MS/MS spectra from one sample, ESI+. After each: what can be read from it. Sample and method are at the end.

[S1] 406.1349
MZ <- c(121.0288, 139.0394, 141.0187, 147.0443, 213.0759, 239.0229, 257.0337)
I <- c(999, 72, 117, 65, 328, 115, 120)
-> Ion C16H24NO11+, likely [M+NH4]+ of C16H20O11; structure open. Estimated probability 0.98. Eluted at 1.4 min.
Fragment ions: 257.0337 C13H7NO5+• | 213.0759 C10H13O5+ loss of C6H11NO6 | 147.0443 C9H7O2+ | 141.0187 C6H5O4+ | 139.0394 C7H7O3+ | 121.0288 C7H5O2+

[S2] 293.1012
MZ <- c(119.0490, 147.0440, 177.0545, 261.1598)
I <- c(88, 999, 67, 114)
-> Composition C15H17O6+; not identified further. Possibly formed in the source. Estimated probability 0.94. Eluted at 1.3 min.
Fragment ions: 177.0545 C10H9O3+ loss of C5H8O3 | 147.0440 C9H7O2+ loss of C6H10O4 | 119.0490 C8H7O+ loss of C7H10O5

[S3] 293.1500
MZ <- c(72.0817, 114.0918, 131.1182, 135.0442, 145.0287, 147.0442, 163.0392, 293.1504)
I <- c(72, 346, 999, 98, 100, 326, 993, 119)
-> Ion C15H21N2O4+, likely [M+H]+ of C15H20N2O4; structure open. Estimated probability 0.99. Eluted at 1.1 min.
Fragment ions: 293.1504 precursor | 163.0392 C9H7O3+ loss of C6H14N2O | 147.0442 C9H7O2+ loss of C6H14N2O2 | 145.0287 C9H5O2+ loss of C6H16N2O2 | 135.0442 C8H7O2+ loss of C7H14N2O2 | 131.1182 C6H15N2O+ loss of C9H6O3 | 114.0918 C6H12NO+ loss of C9H9NO3 | 72.0817 C4H10N+
Possible structures for C15H20N2O4 [M+H]+ (probability): N-(4-acetamidobutyl)-3-(3,4-dihydroxyphenyl)prop-2-enamide, CC(=O)NCCCCNC(=O)C=Cc1ccc(O)c(O)c1 (in silico): 18% | something else: 82%

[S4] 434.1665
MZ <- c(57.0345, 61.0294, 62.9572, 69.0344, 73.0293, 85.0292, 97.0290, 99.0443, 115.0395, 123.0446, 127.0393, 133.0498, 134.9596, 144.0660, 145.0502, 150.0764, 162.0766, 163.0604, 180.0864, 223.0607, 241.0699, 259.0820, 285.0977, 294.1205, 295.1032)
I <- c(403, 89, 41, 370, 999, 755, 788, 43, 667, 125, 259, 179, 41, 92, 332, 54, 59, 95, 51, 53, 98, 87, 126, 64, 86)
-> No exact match. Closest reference: Gaultherin, COC(=O)c1ccccc1OC1OC(COC2OCC(O)C(O)C2O)C(O)C(O)C1O ([M+NH4]+ 464.1763), shifted by -30.0106 (-CH2O). Formula C18H24O11, [M+NH4]+. The formula is firmer than the structure. Eluted at 1.1 min.
Fragment ions: 295.1032 C11H19O9+ loss of C7H9NO2 | 259.0820 C11H15O7+ loss of C7H13NO4 | 241.0699 C11H13O6+ loss of C7H15NO5 | 223.0607 C11H11O5+ | 163.0604 C6H11O5+ | 145.0502 C6H9O4+ | 133.0498 C5H9O4+ | 127.0393 C6H7O3+ | 123.0446 C7H7O2+ | 115.0395 C5H7O3+ | 99.0443 C5H7O2+ | 97.0290 C5H5O2+ | 85.0292 C4H5O2+ | 73.0293 C3H5O2+ | 69.0344 C4H5O+ | 61.0294 C2H5O2+ | 57.0345 C3H5O+

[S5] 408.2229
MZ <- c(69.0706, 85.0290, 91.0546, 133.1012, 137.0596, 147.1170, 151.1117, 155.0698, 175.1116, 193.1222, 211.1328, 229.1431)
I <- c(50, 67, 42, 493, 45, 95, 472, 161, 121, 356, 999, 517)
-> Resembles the [M+NH4]+ spectrum of 12:4+3O fatty acyl hexoside (O=C(O)CC1CCC(=O)C1CC=CCCOC1OC(CO)C(O)C(O)C1O, m/z 406.2072); the precursor differs by +H2. Likely C18H30O9, observed as [M+NH4]+. The formula is firmer than the structure. Eluted at 1.2 min.
Fragment ions: 229.1431 C12H21O4+ loss of C6H13NO5 | 211.1328 C12H19O3+ loss of C6H15NO6 | 193.1222 C12H17O2+ | 175.1116 C12H15O+ | 151.1117 C10H15O+ | 147.1170 C11H15+ | 133.1012 C10H13+ | 91.0546 C7H7+ | 85.0290 C4H5O2+ | 69.0706 C5H9+

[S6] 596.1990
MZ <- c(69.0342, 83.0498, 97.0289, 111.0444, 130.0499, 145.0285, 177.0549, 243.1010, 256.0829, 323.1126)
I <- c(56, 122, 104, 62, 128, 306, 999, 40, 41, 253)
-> Composition C27H34NO14+; not identified further. Estimated probability 0.92. Eluted at 1.4 min.
Fragment ions: 323.1126 C16H19O7+ | 256.0829 C11H14NO6+ | 243.1010 C15H15O3+ | 177.0549 C10H9O3+ | 145.0285 C9H5O2+ | 130.0499 C5H8NO3+ | 111.0444 C6H7O2+ | 97.0289 C5H5O2+ | 83.0498 C5H7O+ | 69.0342 C4H5O+

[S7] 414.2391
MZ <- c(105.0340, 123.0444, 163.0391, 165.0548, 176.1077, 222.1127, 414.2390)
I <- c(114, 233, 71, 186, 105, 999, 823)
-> Ion C23H32N3O4+, likely [M+H]+ of C23H31N3O4; structure open. Estimated probability 0.88. Eluted at 1.4 min.
Fragment ions: 414.2390 precursor | 222.1127 C12H16NO3+ loss of C11H16N2O | 176.1077 C11H14NO+ | 165.0548 C9H9O3+ | 163.0391 C9H7O3+ | 123.0444 C7H7O2+ | 105.0340 C7H5O+
Possible structures for C23H31N3O4 [M+H]+ (probability): O=C(CCc1ccc(O)c(O)c1)NCCCNCCCCNC(=O)c1ccccc1 (in silico): 20% | something else: 80%

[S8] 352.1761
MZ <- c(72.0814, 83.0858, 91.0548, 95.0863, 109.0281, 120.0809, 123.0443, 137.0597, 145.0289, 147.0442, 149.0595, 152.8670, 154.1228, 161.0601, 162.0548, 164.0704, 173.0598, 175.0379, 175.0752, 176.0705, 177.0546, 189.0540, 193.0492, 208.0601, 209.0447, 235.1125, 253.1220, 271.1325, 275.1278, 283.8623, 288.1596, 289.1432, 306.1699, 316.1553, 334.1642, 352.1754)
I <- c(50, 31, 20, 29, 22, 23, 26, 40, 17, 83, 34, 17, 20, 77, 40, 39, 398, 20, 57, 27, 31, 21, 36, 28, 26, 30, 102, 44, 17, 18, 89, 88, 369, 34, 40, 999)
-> Ion C18H26NO6+, likely [M+H]+ of C18H25NO6; structure open. Estimated probability 0.84. Eluted at 1.2 min.
Fragment ions: 352.1754 precursor | 334.1642 C18H24NO5+ loss of H2O | 316.1553 C18H22NO4+ loss of 2 H2O | 306.1699 C17H24NO4+ loss of CH2O2 | 289.1432 C17H21O4+ loss of CH5NO2 | 288.1596 C17H22NO3+ loss of CH2O2 + H2O | 275.1278 C16H19O4+ loss of C2H7NO2 | 271.1325 C17H19O3+ loss of CH7NO3 | 253.1220 C17H17O2+ loss of CH9NO4 | 235.1125 C17H15O+ loss of CH11NO5 | 209.0447 C10H9O5+ loss of C8H17NO | 208.0601 C10H10NO4+ loss of C8H16O2 | 193.0492 C10H9O4+ loss of C8H17NO2 | 177.0546 C10H9O3+ loss of C8H17NO3 | 176.0705 C10H10NO2+ loss of C8H16O4 | 175.0752 C11H11O2+ loss of C7H15NO4 | 173.0598 C11H9O2+ loss of C7H17NO4 | 164.0704 C9H10NO2+ loss of C9H16O4 | 162.0548 C9H8NO2+ loss of C9H18O4 | 161.0601 C10H9O2+ loss of C8H17NO4 | 154.1228 C9H16NO+ loss of C9H10O5 | 149.0595 C9H9O2+ | 147.0442 C9H7O2+ | 145.0289 C9H5O2+ | 137.0597 C8H9O2+ | 123.0443 C7H7O2+ | 120.0809 C8H10N+ | 109.0281 C6H5O2+ | 95.0863 C7H11+ | 91.0548 C7H7+ | 83.0858 C6H11+ | 72.0814 C4H10N+
Possible structures for C18H25NO6 [M+H]+ (probability): O=C(O)CCCCCCCC1NC(C(=O)O)Cc2cc(O)c(O)cc21 (in silico): 15% | something else: 85%

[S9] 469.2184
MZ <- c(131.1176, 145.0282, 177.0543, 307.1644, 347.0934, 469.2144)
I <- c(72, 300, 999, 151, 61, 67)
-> Ion C22H33N2O9+, likely [M+H]+ of C22H32N2O9; structure open. Estimated probability 0.97. Eluted at 1.0 min.
Fragment ions: 469.2144 precursor | 307.1644 C16H23N2O4+ loss of C6H10O5 | 177.0543 C10H9O3+ | 145.0282 C9H5O2+ | 131.1176 C6H15N2O+
Possible structures for C22H32N2O9 [M+H]+ (probability): COc1cc(C=CC(=O)NCCCCNC(C)=O)ccc1OC1OC(CO)C(O)C(O)C1O (in silico): 23% | something else: 77%

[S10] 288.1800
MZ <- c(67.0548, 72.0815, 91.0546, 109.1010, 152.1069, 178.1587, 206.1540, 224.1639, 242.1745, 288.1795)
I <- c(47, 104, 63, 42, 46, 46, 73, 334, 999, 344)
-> Ion C14H26NO5+, likely [M+H]+ of C14H25NO5; structure open. Estimated probability 0.97. Eluted at 1.0 min.
Fragment ions: 288.1795 precursor | 242.1745 C13H24NO3+ loss of CH2O2 | 224.1639 C13H22NO2+ loss of CH2O2 + H2O | 206.1540 C13H20NO+ loss of CH6O4 | 178.1587 C12H20N+ loss of C2H6O5 | 152.1069 C9H14NO+ loss of C5H12O4 | 109.1010 C8H13+ loss of C6H13NO5 | 91.0546 C7H7+ loss of C7H19NO5 | 72.0815 C4H10N+ | 67.0548 C5H7+

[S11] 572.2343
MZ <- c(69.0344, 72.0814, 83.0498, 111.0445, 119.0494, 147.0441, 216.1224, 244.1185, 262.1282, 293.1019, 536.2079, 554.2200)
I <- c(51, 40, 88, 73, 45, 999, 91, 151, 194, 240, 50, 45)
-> Composition C26H38NO13+; not identified further. Estimated probability 0.95. Eluted at 1.3 min.
Fragment ions: 293.1019 C15H17O6+ | 262.1282 C11H20NO6+ | 244.1185 C11H18NO5+ | 216.1224 C10H18NO4+ | 147.0441 C9H7O2+ | 119.0494 C8H7O+ | 111.0445 C6H7O2+ | 83.0498 C5H7O+ | 72.0814 C4H10N+ | 69.0344 C4H5O+

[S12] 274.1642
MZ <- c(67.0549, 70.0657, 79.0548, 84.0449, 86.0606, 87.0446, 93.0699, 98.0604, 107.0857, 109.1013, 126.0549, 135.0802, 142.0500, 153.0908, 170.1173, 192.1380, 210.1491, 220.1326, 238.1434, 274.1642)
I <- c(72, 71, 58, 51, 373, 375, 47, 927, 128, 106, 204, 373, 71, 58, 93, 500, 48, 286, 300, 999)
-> Ion C13H24NO5+, likely [M+H]+ of C13H23NO5; structure open. Estimated probability 0.93. Eluted at 0.8 min.
Fragment ions: 274.1642 precursor | 238.1434 C13H20NO3+ loss of 2 H2O | 220.1326 C13H18NO2+ loss of 3 H2O | 210.1491 C12H20NO2+ loss of CH2O2 + H2O | 192.1380 C12H18NO+ loss of CH6O4 | 170.1173 C9H16NO2+ loss of C4H8O3 | 153.0908 C9H13O2+ loss of C4H11NO3 | 142.0500 C6H8NO3+ loss of C7H16O2 | 135.0802 C9H11O+ loss of C4H13NO4 | 126.0549 C6H8NO2+ loss of C7H16O3 | 109.1013 C8H13+ loss of C5H11NO5 | 107.0857 C8H11+ loss of C5H13NO5 | 98.0604 C5H8NO+ loss of C8H16O4 | 93.0699 C7H9+ loss of C6H15NO5 | 87.0446 C4H7O2+ loss of C9H17NO3 | 86.0606 C4H8NO+ loss of C9H16O4 | 84.0449 C4H6NO+ loss of C9H18O4 | 79.0548 C6H7+ loss of C7H17NO5 | 70.0657 C4H8N+ | 67.0549 C5H7+

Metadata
Source: Solanum tuberosum
MS platform: Orbitrap
Material: tuber skin (periderm)
Extract: methanol with 1% acetic acid
